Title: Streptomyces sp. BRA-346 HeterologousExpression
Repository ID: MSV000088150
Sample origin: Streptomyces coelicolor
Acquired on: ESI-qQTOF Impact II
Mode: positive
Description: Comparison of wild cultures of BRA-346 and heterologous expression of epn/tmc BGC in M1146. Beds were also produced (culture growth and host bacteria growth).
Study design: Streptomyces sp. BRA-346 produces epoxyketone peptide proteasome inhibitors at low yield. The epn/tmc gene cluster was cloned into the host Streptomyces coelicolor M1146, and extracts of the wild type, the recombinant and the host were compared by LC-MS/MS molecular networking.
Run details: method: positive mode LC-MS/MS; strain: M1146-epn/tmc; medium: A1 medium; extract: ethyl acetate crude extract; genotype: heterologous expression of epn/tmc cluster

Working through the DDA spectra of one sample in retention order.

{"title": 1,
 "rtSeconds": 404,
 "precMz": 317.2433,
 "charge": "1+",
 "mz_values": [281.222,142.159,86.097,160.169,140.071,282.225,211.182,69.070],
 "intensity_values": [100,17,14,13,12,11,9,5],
 "label": ["C16H29N2O2+ (2 H2O lost)","C9H20N+","C5H12N+","C9H22NO+","C7H10NO2+","","C12H23N2O+","C5H9+"]}
Annotation: Ion C16H33N2O4+, likely [M+H]+ of C16H32N2O4; structure open. Class: Carboxylic acids and derivatives. Confidence 0.99.

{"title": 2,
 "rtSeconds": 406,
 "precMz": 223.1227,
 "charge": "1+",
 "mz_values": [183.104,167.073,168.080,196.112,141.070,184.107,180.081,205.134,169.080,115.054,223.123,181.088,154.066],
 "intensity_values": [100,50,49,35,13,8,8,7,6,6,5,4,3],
 "label": ["","","C12H10N+ (C3H5N lost)","C14H14N+ (HCN lost)","C11H9+ (C4H6N2 lost)","","C13H10N+ (C2H5N lost)","","","C9H7+","precursor","",""]}
Annotation: Ion C15H15N2+, likely [M+H]+ of C15H14N2; structure open. Confidence 0.97.

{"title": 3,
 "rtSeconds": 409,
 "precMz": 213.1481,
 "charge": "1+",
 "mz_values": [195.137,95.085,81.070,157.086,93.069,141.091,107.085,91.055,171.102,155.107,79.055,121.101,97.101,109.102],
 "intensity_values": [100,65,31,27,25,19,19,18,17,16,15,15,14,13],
 "label": ["C12H19O2+ (H2O lost)","C7H11+","C6H9+","C8H13O3+ (C4H8 lost)","C7H9+","C8H13O2+ (C4H8O lost)","C8H11+","C7H7+","C9H15O3+ (C3H6 lost)","C9H15O2+ (C3H6O lost)","C6H7+","C9H13+ (C3H8O3 lost)","C7H13+","C8H13+"]}
Annotation: Ion formula C12H21O3+; adduct and structure open. Confidence 1.00.

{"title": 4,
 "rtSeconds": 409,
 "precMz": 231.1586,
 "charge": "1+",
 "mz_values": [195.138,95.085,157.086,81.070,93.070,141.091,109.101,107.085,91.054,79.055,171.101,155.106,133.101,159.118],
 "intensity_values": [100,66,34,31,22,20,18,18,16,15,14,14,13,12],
 "label": ["C12H19O2+ (2 H2O lost)","C7H11+","C8H13O3+ (C4H10O lost)","C6H9+","C7H9+","C8H13O2+ (C4H10O2 lost)","C8H13+","C8H11+","C7H7+","C6H7+","C9H15O3+ (C3H8O lost)","C9H15O2+ (C3H8O2 lost)","C10H13+ (C2H10O4 lost)","C12H15+ (H8O4 lost)"]}
Annotation: Ion C12H23O4+, likely [M+H]+ of C12H22O4; structure open. Confidence 0.95.

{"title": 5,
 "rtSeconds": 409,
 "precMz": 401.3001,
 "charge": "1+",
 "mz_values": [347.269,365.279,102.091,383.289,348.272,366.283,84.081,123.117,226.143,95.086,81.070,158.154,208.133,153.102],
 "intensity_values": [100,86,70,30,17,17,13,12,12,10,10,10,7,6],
 "label": ["C21H35N2O2+ (3 H2O lost)","C21H37N2O3+ (2 H2O lost)","C5H12NO+","C21H39N2O4+ (H2O lost)","","","C5H10N+","C9H15+","C12H20NO3+","C7H11+","C6H9+","C9H20NO+","C12H18NO2+","C8H13N2O+"]}
Annotation: Ion C21H41N2O5+, likely [M+H]+ of C21H40N2O5; structure open. Confidence 0.76.

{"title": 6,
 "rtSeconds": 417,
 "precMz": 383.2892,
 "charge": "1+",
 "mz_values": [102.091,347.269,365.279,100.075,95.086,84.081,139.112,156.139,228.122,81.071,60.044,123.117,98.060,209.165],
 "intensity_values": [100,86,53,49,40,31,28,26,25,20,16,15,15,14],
 "label": ["C5H12NO+","C21H35N2O2+ (2 H2O lost)","C21H37N2O3+ (H2O lost)","C5H10NO+","C7H11+","C5H10N+","C9H15O+","C9H18NO+","C11H18NO4+","C6H9+","C2H6NO+","C9H15+","C5H8NO+","C12H21N2O+"]}
Annotation: Ion formula C21H39N2O4+; adduct and structure open. Confidence 1.00.

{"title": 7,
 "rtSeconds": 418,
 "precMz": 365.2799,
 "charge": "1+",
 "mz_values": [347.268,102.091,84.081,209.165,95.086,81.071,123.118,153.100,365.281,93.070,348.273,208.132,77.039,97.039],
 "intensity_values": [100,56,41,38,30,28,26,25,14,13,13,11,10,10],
 "label": ["C21H35N2O2+ (H2O lost)","C5H12NO+","C5H10N+","C12H21N2O+","C7H11+","C6H9+","C9H15+","C8H13N2O+","precursor","C7H9+","","C12H18NO2+","C6H5+","C4H5N2O+"]}
Annotation: Tentative composition C21H37N2O3+. Confidence 0.79. Possibly an in-source product of 6.

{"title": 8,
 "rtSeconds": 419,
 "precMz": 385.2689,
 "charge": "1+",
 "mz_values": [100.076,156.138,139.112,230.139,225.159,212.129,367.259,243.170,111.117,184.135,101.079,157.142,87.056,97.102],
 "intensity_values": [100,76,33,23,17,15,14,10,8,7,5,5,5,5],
 "label": ["C5H10NO+","C9H18NO+","C9H15O+","C11H20NO4+","C12H21N2O2+","C11H18NO3+","C20H35N2O4+ (H2O lost)","C12H23N2O3+","C8H15+","C10H18NO2+","","","C3H7N2O+","C7H13+"]}
Annotation: Ion formula C20H37N2O5+; adduct and structure open. Confidence 0.96.

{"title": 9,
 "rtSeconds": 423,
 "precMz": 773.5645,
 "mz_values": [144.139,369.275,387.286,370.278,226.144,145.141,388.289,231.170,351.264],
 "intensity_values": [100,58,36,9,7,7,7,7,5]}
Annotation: No annotation.

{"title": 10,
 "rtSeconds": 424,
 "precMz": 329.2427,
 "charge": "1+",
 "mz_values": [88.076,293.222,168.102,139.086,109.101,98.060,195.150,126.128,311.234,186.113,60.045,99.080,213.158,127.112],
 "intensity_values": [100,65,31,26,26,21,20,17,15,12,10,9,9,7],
 "label": ["C4H10NO+","C17H29N2O2+ (2 H2O lost)","C9H14NO2+","C7H11N2O+","C8H13+","C5H8NO+","C11H19N2O+","C8H16N+","C17H31N2O3+ (H2O lost)","C9H16NO3+","C2H6NO+","C6H11O+","C11H21N2O2+","C8H15O+"]}
Annotation: Tentative composition C17H33N2O4+. Confidence 0.85.

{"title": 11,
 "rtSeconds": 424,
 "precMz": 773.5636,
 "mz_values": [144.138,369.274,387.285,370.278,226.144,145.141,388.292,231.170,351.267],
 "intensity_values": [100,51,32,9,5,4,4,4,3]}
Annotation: Not annotated.

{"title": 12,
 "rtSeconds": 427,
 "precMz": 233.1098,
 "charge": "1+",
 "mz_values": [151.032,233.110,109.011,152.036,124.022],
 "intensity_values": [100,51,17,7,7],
 "label": ["C7H7N2S+ (piece *Nc1nc2ccccc2s1)","precursor","C6H5S+","","C6H6NS+"]}
Annotation: N-Cyclohexyl-1,3-benzothiazol-2-amine, C13H16N2S, [M+H]+, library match (level 2). SMILES c1ccc2sc(NC3CCCCC3)nc2c1

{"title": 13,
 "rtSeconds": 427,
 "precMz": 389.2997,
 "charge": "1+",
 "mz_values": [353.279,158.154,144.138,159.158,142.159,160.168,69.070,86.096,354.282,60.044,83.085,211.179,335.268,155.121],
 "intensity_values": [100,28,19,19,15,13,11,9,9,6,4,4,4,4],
 "label": ["C20H37N2O3+ (2 H2O lost)","C9H20NO+","C8H18NO+","","C9H20N+","C9H22NO+","C5H9+","C5H12N+","","C2H6NO+","C6H11+","C12H23N2O+","",""]}
Annotation: Ion C20H41N2O5+, likely [M+H]+ of C20H40N2O5; structure open. Class: Carboxylic acids and derivatives. Confidence 0.94.

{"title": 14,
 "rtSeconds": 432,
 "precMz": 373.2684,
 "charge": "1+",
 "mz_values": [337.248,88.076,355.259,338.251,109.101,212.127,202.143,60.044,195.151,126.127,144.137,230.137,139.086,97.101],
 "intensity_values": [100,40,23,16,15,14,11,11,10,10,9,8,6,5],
 "label": ["C19H33N2O3+ (2 H2O lost)","C4H10NO+","C19H35N2O4+ (H2O lost)","","C8H13+","C11H18NO3+","C10H20NO3+","C2H6NO+","C11H19N2O+","C8H16N+","C8H18NO+","C11H20NO4+","C7H11N2O+","C7H13+"]}
Annotation: Ion C19H37N2O5+, likely [M+H]+ of C19H36N2O5; structure open. Confidence 0.75.

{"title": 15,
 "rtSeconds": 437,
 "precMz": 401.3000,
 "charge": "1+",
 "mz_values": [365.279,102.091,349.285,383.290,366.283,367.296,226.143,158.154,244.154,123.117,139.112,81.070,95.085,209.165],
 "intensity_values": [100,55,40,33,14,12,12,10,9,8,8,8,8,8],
 "label": ["C21H37N2O3+ (2 H2O lost)","C5H12NO+","","C21H39N2O4+ (H2O lost)","","","C12H20NO3+","C9H20NO+","C12H22NO4+","C9H15+","C9H15O+","C6H9+","C7H11+","C12H21N2O+"]}
Annotation: Ion C21H41N2O5+, likely [M+H]+ of C21H40N2O5; structure open. Confidence 0.77.

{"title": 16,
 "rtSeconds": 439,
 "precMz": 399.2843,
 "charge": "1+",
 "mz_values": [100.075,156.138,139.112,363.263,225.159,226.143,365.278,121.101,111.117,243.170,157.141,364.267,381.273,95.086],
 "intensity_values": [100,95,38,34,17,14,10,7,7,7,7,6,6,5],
 "label": ["C5H10NO+","C9H18NO+","C9H15O+","C21H35N2O3+ (2 H2O lost)","C12H21N2O2+","C12H20NO3+","","C9H13+","C8H15+","C12H23N2O3+","","","C21H37N2O4+ (H2O lost)","C7H11+"]}
Annotation: Ion formula C21H39N2O5+; adduct and structure open. Confidence 0.97.

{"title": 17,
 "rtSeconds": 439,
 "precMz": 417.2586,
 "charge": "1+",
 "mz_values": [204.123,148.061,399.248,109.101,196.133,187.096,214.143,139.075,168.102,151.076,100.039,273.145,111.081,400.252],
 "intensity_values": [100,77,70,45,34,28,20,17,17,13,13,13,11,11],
 "label": ["C9H18NO4+","C5H10NO4+","C20H35N2O6+ (H2O lost)","C8H13+","C11H18NO2+","C9H15O4+","C11H20NO3+","C8H11O2+","C9H14NO2+","C9H11O2+","C4H6NO2+","C12H21N2O5+","C7H11O+",""]}
Annotation: Ion C20H37N2O7+, likely [M+H]+ of C20H36N2O7; structure open. Class: Carboxylic acids and derivatives. Confidence 0.95.

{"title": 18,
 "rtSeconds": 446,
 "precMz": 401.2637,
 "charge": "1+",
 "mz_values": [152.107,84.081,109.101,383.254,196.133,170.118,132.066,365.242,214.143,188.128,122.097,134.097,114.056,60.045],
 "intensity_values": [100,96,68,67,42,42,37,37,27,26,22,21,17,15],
 "label": ["C9H14NO+","C5H10N+","C8H13+","C20H35N2O5+ (H2O lost)","C11H18NO2+","C9H16NO2+","C5H10NO3+","C20H33N2O4+ (2 H2O lost)","C11H20NO3+","C9H18NO3+","C8H12N+","C9H12N+","C5H8NO2+","C2H6NO+"]}
Annotation: Ion C20H37N2O6+, likely [M+H]+ of C20H36N2O6; structure open. Class: Carboxylic acids and derivatives. Confidence 0.96.
Possible structures for C20H36N2O6 [M+H]+ (probability): C=C(C)CC(NC(=O)C(CO)NC(=O)CCCCC(C)C)C(O)C1(CO)CO1 (in silico) (0.19) | none of these (0.81)

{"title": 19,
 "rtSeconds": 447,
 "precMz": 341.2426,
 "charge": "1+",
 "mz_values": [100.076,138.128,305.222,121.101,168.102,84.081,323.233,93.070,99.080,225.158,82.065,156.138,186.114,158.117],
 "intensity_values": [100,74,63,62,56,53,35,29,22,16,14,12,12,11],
 "label": ["C5H10NO+","C9H16N+","C18H29N2O2+ (2 H2O lost)","C9H13+","C9H14NO2+","C5H10N+","C18H31N2O3+ (H2O lost)","C7H9+","C6H11O+","C12H21N2O2+","C5H8N+","C9H18NO+","C9H16NO3+","C8H16NO2+"]}
Annotation: Ion C18H33N2O4+, likely [M+H]+ of C18H32N2O4; structure open. Confidence 0.74.

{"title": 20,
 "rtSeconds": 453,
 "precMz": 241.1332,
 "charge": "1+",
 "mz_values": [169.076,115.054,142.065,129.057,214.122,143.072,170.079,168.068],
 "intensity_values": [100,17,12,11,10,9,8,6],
 "label": ["C11H9N2+ (C4H8O lost)","C9H7+","C10H8N+ (C5H9NO lost)","","C14H16NO+ (HCN lost)","","",""]}
Annotation: Ion C15H17N2O+, likely [M+H]+ of C15H16N2O; structure open. Class: Indoles and derivatives. Confidence 0.97.

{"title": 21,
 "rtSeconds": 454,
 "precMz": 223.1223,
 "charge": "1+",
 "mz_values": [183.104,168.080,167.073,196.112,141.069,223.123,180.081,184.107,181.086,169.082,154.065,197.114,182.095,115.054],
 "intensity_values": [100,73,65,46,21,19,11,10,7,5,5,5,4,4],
 "label": ["","C12H10N+ (C3H5N lost)","","C14H14N+ (HCN lost)","C11H9+ (C4H6N2 lost)","precursor","C13H10N+ (C2H5N lost)","","","","C11H8N+ (C4H7N lost)","","C13H12N+ (C2H3N lost)","C9H7+"]}
Annotation: Ion C15H15N2+, likely [M+H]+ of C15H14N2; structure open. Confidence 0.97.

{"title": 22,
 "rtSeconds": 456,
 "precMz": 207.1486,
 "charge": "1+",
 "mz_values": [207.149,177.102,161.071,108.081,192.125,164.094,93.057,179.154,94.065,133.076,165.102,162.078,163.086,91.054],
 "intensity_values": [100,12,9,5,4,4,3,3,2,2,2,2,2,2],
 "label": ["precursor","C10H13N2O+ (C2H6 lost)","","C7H10N+ (C5H9NO lost)","","","","C11H19N2+ (CO lost)","C6H8N+","C8H9N2+ (C4H10O lost)","C9H13N2O+ (C3H6 lost)","","C9H11N2O+ (C3H8 lost)","C7H7+"]}
Annotation: Ion C12H19N2O+, likely [M+H]+ of C12H18N2O; structure open. Confidence 0.94.

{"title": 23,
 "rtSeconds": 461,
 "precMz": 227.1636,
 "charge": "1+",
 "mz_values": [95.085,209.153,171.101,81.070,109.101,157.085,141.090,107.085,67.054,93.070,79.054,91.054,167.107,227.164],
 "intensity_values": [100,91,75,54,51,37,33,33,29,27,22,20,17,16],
 "label": ["C7H11+","C13H21O2+ (H2O lost)","C9H15O3+ (C4H8 lost)","C6H9+","C8H13+","C8H13O3+ (C5H10 lost)","C8H13O2+ (C5H10O lost)","C8H11+","C5H7+","C7H9+","C6H7+","C7H7+","C10H15O2+ (C3H8O lost)","precursor"]}
Annotation: Ion formula C13H23O3+; adduct and structure open. Confidence 1.00.

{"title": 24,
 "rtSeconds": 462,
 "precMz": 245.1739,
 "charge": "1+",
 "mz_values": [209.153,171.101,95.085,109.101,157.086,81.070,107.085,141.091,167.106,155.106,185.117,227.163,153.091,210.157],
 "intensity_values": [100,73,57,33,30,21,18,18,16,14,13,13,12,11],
 "label": ["C13H21O2+ (2 H2O lost)","C9H15O3+ (C4H10O lost)","C7H11+","C8H13+","C8H13O3+ (C5H12O lost)","C6H9+","C8H11+","C8H13O2+","C10H15O2+ (C3H10O2 lost)","C9H15O2+ (C4H10O2 lost)","C10H17O3+ (C3H8O lost)","C13H23O3+ (H2O lost)","",""]}
Annotation: Ion C13H25O4+, likely [M+H]+ of C13H24O4; structure open. Confidence 0.92.

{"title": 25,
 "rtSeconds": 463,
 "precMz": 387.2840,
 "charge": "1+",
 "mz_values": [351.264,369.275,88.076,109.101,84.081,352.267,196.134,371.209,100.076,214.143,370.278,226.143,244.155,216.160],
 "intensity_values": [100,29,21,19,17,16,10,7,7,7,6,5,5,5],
 "label": ["C20H35N2O3+ (2 H2O lost)","C20H37N2O4+ (H2O lost)","C4H10NO+","C8H13+","C5H10N+","","C11H18NO2+","","C5H10NO+","C11H20NO3+","","C12H20NO3+","C12H22NO4+","C11H22NO3+"]}
Annotation: Ion C20H39N2O5+, likely [M+H]+ of C20H38N2O5; structure open. Class: Carboxylic acids and derivatives. Confidence 0.91.

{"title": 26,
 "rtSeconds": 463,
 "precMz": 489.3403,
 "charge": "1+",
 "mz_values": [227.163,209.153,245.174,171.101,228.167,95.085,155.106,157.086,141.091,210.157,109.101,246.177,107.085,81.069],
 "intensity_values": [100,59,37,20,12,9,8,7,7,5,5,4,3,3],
 "label": ["C13H23O3+","C13H21O2+","C13H25O4+","C9H15O3+","","C7H11+","C9H15O2+","C8H13O3+","C8H13O2+","","C8H13+","","",""]}
Annotation: Ion formula C26H49O8+; adduct and structure open. Confidence 0.98.

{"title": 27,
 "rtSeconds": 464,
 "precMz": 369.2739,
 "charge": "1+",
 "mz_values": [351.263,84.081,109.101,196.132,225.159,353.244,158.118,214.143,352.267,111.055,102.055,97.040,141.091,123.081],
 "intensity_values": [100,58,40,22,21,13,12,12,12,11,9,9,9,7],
 "label": ["C20H35N2O3+ (H2O lost)","C5H10N+","C8H13+","C11H18NO2+","C12H21N2O2+","C19H33N2O4+ (CH4 lost)","C8H16NO2+","C11H20NO3+","","C5H7N2O+","C4H8NO2+","C4H5N2O+","C8H13O2+","C8H11O+"]}
Annotation: Ion formula C20H37N2O4+; adduct and structure open. Confidence 0.92. Possibly an in-source product of 25.

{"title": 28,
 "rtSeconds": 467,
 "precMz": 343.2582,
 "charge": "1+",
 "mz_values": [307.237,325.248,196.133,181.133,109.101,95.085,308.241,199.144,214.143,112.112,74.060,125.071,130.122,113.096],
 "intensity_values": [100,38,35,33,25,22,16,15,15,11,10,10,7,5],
 "label": ["C18H31N2O2+ (2 H2O lost)","C18H33N2O3+ (H2O lost)","C11H18NO2+","C10H17N2O+","C8H13+","C7H11+","","C10H19N2O2+","C11H20NO3+","C7H14N+","C3H8NO+","C6H9N2O+","C7H16NO+","C7H13O+"]}
Annotation: Ion C18H35N2O4+, likely [M+H]+ of C18H34N2O4; structure open. Class: Carboxylic acids and derivatives. Confidence 0.98.

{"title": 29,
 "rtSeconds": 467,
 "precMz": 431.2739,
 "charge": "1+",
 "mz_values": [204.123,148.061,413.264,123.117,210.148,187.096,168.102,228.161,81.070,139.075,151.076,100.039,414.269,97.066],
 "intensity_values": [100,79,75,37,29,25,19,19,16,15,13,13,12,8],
 "label": ["C9H18NO4+","C5H10NO4+","C21H37N2O6+ (H2O lost)","C9H15+","C12H20NO2+","C9H15O4+","C9H14NO2+","C12H22NO3+","C6H9+","C8H11O2+","C9H11O2+","C4H6NO2+","","C6H9O+"]}
Annotation: Ion C21H39N2O7+, likely [M+H]+ of C21H38N2O7; structure open. Class: Carboxylic acids and derivatives. Confidence 0.98.

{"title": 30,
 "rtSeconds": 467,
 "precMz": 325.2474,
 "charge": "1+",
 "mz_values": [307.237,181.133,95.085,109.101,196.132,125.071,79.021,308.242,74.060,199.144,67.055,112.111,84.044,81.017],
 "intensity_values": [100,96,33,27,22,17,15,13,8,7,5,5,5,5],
 "label": ["C18H31N2O2+ (H2O lost)","C10H17N2O+","C7H11+","C8H13+","C11H18NO2+","C6H9N2O+","","","C3H8NO+","C10H19N2O2+","C5H7+","C7H14N+","C4H6NO+",""]}
Annotation: Ion formula C18H33N2O3+; adduct and structure open. Confidence 0.93. Co-elutes with 28, which gives this ion as a fragment: possibly formed in the source.

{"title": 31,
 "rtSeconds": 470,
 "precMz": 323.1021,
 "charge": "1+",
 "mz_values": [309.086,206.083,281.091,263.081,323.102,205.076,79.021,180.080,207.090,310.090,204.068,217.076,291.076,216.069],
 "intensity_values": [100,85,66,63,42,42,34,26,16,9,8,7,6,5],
 "label": ["C17H13N2O4+ (CH2 lost)","","C16H13N2O3+ (C2H2O lost)","C16H11N2O2+ (C2H4O2 lost)","precursor","C14H9N2+","","C13H10N+","C14H11N2+","","","C15H9N2+","C17H11N2O3+ (CH4O lost)",""]}
Annotation: Ion C18H15N2O4+, likely [M+H]+ of C18H14N2O4; structure open. Confidence 0.97.
Possible structures for C18H14N2O4 [M+H]+ (probability): COC(=O)c1cc2c([nH]c3ccccc32)c(-c2ccc(CO)o2)n1 (0.48) | none of these (0.52)

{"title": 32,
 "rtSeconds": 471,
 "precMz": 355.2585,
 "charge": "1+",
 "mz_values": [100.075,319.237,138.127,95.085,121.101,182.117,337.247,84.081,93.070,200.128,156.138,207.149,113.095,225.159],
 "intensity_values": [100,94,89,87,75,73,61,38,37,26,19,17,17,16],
 "label": ["C5H10NO+","C19H31N2O2+ (2 H2O lost)","C9H16N+","C7H11+","C9H13+","C10H16NO2+","C19H33N2O3+ (H2O lost)","C5H10N+","C7H9+","C10H18NO3+","C9H18NO+","C12H19N2O+","C7H13O+","C12H21N2O2+"]}
Annotation: Ion C19H35N2O4+, likely [M+H]+ of C19H34N2O4; structure open. Confidence 0.78.

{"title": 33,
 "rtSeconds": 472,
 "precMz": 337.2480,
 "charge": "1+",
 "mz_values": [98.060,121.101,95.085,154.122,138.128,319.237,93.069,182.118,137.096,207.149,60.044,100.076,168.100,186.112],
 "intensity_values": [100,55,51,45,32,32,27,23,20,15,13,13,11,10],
 "label": ["C5H8NO+","C9H13+","C7H11+","C9H16NO+","C9H16N+","C19H31N2O2+ (H2O lost)","C7H9+","C10H16NO2+","C9H13O+","C12H19N2O+","C2H6NO+","C5H10NO+","C9H14NO2+","C9H16NO3+"]}
Annotation: Tentative composition C19H33N2O3+. Another ion of the same compound would help confirm this. Confidence 0.75. May be an in-source fragment of 32.
